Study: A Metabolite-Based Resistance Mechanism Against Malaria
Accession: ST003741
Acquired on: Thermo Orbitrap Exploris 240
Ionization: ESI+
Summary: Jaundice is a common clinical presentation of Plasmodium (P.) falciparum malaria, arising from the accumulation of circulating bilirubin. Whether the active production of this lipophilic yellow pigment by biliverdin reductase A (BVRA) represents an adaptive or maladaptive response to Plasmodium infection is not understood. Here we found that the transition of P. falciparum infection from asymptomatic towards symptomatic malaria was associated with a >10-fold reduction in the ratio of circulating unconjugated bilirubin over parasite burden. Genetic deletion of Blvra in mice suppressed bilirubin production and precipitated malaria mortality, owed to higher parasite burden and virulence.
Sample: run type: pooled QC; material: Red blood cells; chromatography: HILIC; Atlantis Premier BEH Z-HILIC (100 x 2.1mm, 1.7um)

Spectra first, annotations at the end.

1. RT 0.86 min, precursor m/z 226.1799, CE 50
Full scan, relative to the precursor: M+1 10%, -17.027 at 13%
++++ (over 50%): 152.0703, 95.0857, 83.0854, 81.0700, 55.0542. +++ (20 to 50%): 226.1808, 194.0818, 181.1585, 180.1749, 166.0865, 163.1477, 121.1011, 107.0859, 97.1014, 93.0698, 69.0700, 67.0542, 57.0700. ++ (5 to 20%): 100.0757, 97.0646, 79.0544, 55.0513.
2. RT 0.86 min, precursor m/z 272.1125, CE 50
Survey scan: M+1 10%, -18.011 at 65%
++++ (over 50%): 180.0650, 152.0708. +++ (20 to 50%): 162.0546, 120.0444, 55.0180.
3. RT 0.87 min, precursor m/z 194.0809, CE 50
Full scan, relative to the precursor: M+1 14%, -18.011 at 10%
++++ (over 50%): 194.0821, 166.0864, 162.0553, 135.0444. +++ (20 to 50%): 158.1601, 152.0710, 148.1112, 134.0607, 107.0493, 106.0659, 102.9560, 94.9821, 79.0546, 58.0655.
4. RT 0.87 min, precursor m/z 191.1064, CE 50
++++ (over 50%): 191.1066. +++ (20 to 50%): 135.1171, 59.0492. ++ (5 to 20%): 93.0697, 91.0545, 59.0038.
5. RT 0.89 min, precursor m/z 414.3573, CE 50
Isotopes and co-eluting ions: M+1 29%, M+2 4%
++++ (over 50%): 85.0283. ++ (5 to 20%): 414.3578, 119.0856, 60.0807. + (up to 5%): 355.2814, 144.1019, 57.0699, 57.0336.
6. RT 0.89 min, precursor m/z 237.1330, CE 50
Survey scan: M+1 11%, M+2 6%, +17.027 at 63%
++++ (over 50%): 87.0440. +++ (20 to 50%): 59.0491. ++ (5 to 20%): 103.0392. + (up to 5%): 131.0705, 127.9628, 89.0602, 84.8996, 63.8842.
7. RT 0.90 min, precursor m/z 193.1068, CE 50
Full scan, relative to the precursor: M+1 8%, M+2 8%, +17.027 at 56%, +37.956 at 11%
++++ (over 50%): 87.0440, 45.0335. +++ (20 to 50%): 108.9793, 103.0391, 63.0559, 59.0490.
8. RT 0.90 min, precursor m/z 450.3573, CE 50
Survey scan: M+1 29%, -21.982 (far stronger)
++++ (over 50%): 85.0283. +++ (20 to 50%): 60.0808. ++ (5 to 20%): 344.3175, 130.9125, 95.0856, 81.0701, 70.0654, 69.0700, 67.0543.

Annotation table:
1 (226.1799): Ion formula C13H24NO2+; adduct and structure open.
Peak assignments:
- 55.0542 C4H7+
- 57.0700 C4H9+
- 67.0542 C5H7+
- 69.0700 C5H9+
- 79.0544 C6H7+
- 81.0700 C6H9+
- 83.0854 C6H11+
- 93.0698 C7H9+
- 95.0857 C7H11+
- 97.0646 C6H9O+
- 97.1014 C7H13+
- 100.0757 C5H10NO+
- 107.0859 C8H11+
- 121.1011 C9H13+
- 163.1477 C12H19+
- 180.1749 C12H22N+
- 181.1585 C12H21O+
- 226.1808 C13H24NO2+ (precursor)
2 (272.1125): Ion formula C12H18NO6+; adduct and structure open. Estimated probability 0.92.
Peak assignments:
- 55.0180 C3H3O+
- 120.0444 C7H6NO+
- 152.0708 C8H10NO2+
- 162.0546 C9H8NO2+
- 180.0650 C9H10NO3+
3 (194.0809): Ion formula C10H12NO3+; adduct and structure open. Estimated probability 1.00.
Peak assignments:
- 58.0655 C3H8N+
- 79.0546 C6H7+
- 106.0659 C7H8N+
- 107.0493 C7H7O+
- 134.0607 C8H8NO+
- 135.0444 C8H7O2+
- 152.0710 C8H10NO2+
- 162.0553 C9H8NO2+
- 166.0864 C9H12NO2+
- 194.0821 C10H12NO3+ (precursor)
Ranked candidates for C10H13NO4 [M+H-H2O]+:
- 0.20 methyl 3-hydroxytyrosinate, COC(=O)C(N)Cc1ccc(O)c(O)c1
- 0.80 none of these
4 (191.1064): Ion formula C12H15O2+; adduct and structure open. May be an in-source fragment. Estimated probability 0.99.
Peak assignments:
- 59.0492 C3H7O+
- 91.0545 C7H7+
- 93.0697 C7H9+
- 135.1171 C10H15+
- 191.1066 C12H15O2+ (precursor)
5 (414.3573): Ion formula C24H48NO4+; adduct and structure open. Class: Fatty Acyls.
Peak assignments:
- 60.0807 C3H10N+
- 85.0283 C4H5O2+
- 119.0856 C9H11+
- 414.3578 C24H48NO4+ (precursor)
6 (237.1330): Likely formula C10H20O6 ([M+H]+, ion C10H21O6+). Estimated probability 0.99.
Peak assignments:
- 59.0491 C3H7O+
- 87.0440 C4H7O2+
- 103.0392 C4H7O3+
7 (193.1068): Likely formula C8H16O5 ([M+H]+, ion C8H17O5+). Estimated probability 0.95.
Peak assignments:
- 45.0335 C2H5O+
- 59.0490 C3H7O+
- 87.0440 C4H7O2+
- 103.0391 C4H7O3+
8 (450.3573): Ion formula C27H48NO4+; adduct and structure open. Class: Fatty Acyls.
Peak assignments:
- 60.0808 C3H10N+
- 67.0543 C5H7+
- 69.0700 C5H9+
- 70.0654 C4H8N+
- 81.0701 C6H9+
- 85.0283 C4H5O2+
- 95.0856 C7H11+
